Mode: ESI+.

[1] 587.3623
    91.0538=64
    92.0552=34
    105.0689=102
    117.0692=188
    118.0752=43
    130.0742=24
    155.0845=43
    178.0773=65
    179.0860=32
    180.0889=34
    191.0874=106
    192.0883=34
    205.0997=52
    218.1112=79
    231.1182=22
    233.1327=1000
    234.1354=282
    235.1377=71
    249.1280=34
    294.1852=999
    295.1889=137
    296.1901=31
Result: The ion is C40H47N2O2+. Class: Dibenzocycloheptenes. Eluted at 4.9 min.
Peak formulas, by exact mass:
- 91.0538 = C7H7+
- 105.0689 = C8H9+
- 117.0692 = C9H9+
- 155.0845 = C12H11+
- 191.0874 = C15H11+
- 233.1327 = C18H17+
- 294.1852 = C20H24NO+

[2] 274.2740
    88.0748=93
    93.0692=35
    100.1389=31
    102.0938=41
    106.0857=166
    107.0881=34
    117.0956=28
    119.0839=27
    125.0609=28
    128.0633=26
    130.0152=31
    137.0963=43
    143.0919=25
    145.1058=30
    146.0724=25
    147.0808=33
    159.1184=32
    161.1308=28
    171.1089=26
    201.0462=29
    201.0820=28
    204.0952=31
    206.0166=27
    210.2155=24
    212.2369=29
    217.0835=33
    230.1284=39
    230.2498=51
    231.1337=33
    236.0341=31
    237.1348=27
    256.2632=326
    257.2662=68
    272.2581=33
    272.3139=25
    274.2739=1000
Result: The ion is C16H36NO2+. Eluted at 5.4 min.
Ranked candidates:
- Palmitic acid, CCCCCCCCCCCCCCCC(=O)O as [M+NH4]+ (0.30)
- Lauryldiethanolamine, CCCCCCCCCCCCN(CCO)CCO as [M+H]+ (0.12)
- Methyl pentadecanoate, CCCCCCCCCCCCCCC(=O)OC as [M+NH4]+ (0.04)
- something else (0.54)
Peak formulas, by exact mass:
- 88.0748 = C4H10NO+
- 93.0692 = C7H9+
- 106.0857 = C4H12NO2+
- 212.2369 = C14H30N+ (loss of C2H6O2)
- 230.2498 = C14H32NO+ (loss of C2H4O)
- 256.2632 = C16H34NO+ (loss of H2O)
- 274.2739 = C16H36NO2+ (precursor)

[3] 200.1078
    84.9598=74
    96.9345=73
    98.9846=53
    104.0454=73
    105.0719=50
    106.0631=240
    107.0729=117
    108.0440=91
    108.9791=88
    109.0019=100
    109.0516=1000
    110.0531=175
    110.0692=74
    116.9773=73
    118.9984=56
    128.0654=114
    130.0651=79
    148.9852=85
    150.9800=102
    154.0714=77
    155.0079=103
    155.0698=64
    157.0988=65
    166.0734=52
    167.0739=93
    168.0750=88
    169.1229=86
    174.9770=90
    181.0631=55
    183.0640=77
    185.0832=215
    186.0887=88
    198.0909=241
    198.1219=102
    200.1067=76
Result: C13H14NO+; most likely C13H13NO as [M+H]+. No structure assigned. Eluted at 5.4 min.
Ranked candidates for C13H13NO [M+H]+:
- p-(p-Toluidino)phenol, Cc1ccc(Nc2ccc(O)cc2)cc1 (0.15)
- 3-(4-methylanilino)phenol, Cc1ccc(Nc2cccc(O)c2)cc1 (0.05)
- 4-(3-methylanilino)phenol, Cc1cccc(Nc2ccc(O)cc2)c1 (0.04)
- something else (0.76)
Peak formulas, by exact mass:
- 108.0440 = C6H6NO+ (loss of C7H8)
- 130.0651 = C9H8N+ (loss of C4H6O)
- 200.1067 = C13H14NO+ (precursor)

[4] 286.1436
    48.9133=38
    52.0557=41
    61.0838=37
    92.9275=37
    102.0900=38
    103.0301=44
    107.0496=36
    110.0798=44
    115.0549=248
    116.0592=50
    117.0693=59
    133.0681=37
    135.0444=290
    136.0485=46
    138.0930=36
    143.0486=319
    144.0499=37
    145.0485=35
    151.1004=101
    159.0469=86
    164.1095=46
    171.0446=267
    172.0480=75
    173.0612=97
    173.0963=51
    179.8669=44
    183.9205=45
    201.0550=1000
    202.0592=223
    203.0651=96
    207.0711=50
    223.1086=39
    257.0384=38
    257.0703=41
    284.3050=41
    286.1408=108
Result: Formula C17H19NO3, ion [M+H]+. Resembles Piperine (O=C(C=CC=Cc1ccc2c(c1)OCO2)N1CCCCC1) but not peak for peak; possibly an isomer. Eluted at 5.8 min.
Peak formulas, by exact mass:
- 115.0549 = C9H7+
- 117.0693 = C9H9+
- 135.0444 = C8H7O2+
- 143.0486 = C10H7O+
- 171.0446 = C11H7O2+
- 173.0612 = C11H9O2+
- 201.0550 = C12H9O3+ (loss of C5H11N)

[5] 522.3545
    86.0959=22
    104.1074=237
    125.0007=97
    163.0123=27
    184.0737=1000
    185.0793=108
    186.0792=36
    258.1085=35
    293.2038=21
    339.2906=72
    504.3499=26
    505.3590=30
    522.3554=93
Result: Level 3: LPC 18:1 | C26H52NO7P | [M+H]+. Double-bond position and branching are not determined. Eluted at 6.8 min.
Peak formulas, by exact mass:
- 104.1074 = C5H14NO+
- 125.0007 = C2H6O4P+
- 184.0737 = C5H15NO4P+
- 339.2906 = C21H39O3+
- 522.3554 = C26H53NO7P+ (precursor)

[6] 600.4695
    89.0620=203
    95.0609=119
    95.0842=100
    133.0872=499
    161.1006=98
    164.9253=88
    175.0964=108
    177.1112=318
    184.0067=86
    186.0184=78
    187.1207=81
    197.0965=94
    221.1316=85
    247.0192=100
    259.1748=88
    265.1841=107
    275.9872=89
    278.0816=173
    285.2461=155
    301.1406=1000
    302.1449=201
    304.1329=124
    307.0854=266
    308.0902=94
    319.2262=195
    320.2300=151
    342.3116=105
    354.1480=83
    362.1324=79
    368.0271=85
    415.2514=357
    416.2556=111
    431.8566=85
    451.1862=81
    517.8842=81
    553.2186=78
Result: The ion is C30H66NO10+. Eluted at 7.3 min.
Peak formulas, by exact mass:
- 95.0842 = C7H11+
- 133.0872 = C6H13O3+
- 175.0964 = C8H15O4+
- 177.1112 = C8H17O4+
- 197.0965 = C14H13O+
- 221.1316 = C17H17+
- 319.2262 = C20H31O3+
- 415.2514 = C18H39O10+

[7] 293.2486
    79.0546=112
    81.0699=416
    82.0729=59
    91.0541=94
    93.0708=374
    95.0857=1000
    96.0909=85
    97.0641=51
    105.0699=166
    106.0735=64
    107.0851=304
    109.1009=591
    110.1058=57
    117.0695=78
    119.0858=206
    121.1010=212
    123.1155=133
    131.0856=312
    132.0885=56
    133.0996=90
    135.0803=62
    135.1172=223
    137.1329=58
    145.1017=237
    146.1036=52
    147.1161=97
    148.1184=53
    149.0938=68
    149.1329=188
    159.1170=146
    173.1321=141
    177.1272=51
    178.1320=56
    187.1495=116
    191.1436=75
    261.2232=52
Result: C19H33O2+; most likely C19H32O2 as [M+H]+. No structure assigned. Eluted at 7.7 min.
Peak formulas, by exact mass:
- 79.0546 = C6H7+
- 81.0699 = C6H9+
- 91.0541 = C7H7+
- 93.0708 = C7H9+
- 95.0857 = C7H11+
- 97.0641 = C6H9O+
- 105.0699 = C8H9+
- 107.0851 = C8H11+
- 109.1009 = C8H13+
- 117.0695 = C9H9+
- 119.0858 = C9H11+
- 121.1010 = C9H13+
- 123.1155 = C9H15+
- 131.0856 = C10H11+
- 135.0803 = C9H11O+
- 135.1172 = C10H15+
- 137.1329 = C10H17+
- 145.1017 = C11H13+
- 147.1161 = C11H15+
- 149.1329 = C11H17+
- 159.1170 = C12H15+
- 177.1272 = C12H17O+
- 191.1436 = C13H19O+
- 261.2232 = C18H29O+ (loss of CH4O)

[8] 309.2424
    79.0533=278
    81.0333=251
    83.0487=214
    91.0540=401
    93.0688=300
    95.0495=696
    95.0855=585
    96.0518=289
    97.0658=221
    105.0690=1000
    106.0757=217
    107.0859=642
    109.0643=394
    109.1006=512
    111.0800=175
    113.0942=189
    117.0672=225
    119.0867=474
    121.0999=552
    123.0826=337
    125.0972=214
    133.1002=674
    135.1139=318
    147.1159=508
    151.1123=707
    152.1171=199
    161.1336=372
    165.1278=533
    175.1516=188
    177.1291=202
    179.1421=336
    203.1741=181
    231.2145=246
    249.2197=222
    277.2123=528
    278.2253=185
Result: The ion is C19H33O3+. Eluted at 8.0 min.
Peak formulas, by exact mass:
- 79.0533 = C6H7+
- 81.0333 = C5H5O+
- 83.0487 = C5H7O+
- 91.0540 = C7H7+
- 93.0688 = C7H9+
- 95.0495 = C6H7O+
- 95.0855 = C7H11+
- 97.0658 = C6H9O+
- 105.0690 = C8H9+
- 107.0859 = C8H11+
- 109.0643 = C7H9O+
- 109.1006 = C8H13+
- 111.0800 = C7H11O+
- 119.0867 = C9H11+
- 121.0999 = C9H13+
- 125.0972 = C8H13O+
- 133.1002 = C10H13+
- 147.1159 = C11H15+
- 151.1123 = C10H15O+
- 161.1336 = C12H17+
- 165.1278 = C11H17O+
- 177.1291 = C12H17O+
- 179.1421 = C12H19O+
- 249.2197 = C17H29O+ (loss of C2H4O2)

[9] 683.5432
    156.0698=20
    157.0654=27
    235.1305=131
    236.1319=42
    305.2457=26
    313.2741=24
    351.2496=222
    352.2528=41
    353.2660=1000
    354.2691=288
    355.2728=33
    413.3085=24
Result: The ion is C38H76NaO8+. Eluted at 8.1 min.
Peak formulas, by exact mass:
- 351.2496 = C19H36NaO4+

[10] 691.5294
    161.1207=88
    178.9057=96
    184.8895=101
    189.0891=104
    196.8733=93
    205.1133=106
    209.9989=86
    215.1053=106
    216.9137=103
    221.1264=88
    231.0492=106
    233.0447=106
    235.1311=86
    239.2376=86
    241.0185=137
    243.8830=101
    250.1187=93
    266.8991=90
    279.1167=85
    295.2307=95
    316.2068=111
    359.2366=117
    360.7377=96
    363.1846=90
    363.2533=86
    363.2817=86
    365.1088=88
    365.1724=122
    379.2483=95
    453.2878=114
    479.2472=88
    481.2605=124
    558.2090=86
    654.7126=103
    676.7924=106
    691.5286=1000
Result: Not annotated. Eluted at 8.1 min.

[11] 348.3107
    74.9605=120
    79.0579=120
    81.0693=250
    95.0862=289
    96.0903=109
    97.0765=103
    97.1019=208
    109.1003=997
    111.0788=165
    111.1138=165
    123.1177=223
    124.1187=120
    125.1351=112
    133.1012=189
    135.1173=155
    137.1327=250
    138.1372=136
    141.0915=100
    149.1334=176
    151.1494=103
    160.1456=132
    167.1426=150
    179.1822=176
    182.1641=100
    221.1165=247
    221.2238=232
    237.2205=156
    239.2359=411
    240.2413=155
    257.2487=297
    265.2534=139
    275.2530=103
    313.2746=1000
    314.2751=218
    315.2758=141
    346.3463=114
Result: C19H42NO4+; most likely C19H38O4 as [M+NH4]+. No structure assigned. Eluted at 8.2 min.
Ranked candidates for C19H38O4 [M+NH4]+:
- Ceratodictyol, CCCCCCCCCCC(O)C=CCCCOCC(O)CO (0.10)
- something else (0.90)
Peak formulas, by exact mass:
- 81.0693 = C6H9+
- 95.0862 = C7H11+
- 97.1019 = C7H13+
- 109.1003 = C8H13+
- 123.1177 = C9H15+
- 133.1012 = C10H13+
- 135.1173 = C10H15+
- 137.1327 = C10H17+
- 141.0915 = C8H13O2+
- 149.1334 = C11H17+
- 151.1494 = C11H19+
- 167.1426 = C11H19O+
- 237.2205 = C16H29O+
- 239.2359 = C16H31O+
- 257.2487 = C16H33O2+ (loss of C3H9NO2)
- 265.2534 = C18H33O+ (loss of CH9NO3)
- 313.2746 = C19H37O3+ (loss of H2O + NH3)

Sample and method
Species: Homo sapiens
Acquired on: maXis
Study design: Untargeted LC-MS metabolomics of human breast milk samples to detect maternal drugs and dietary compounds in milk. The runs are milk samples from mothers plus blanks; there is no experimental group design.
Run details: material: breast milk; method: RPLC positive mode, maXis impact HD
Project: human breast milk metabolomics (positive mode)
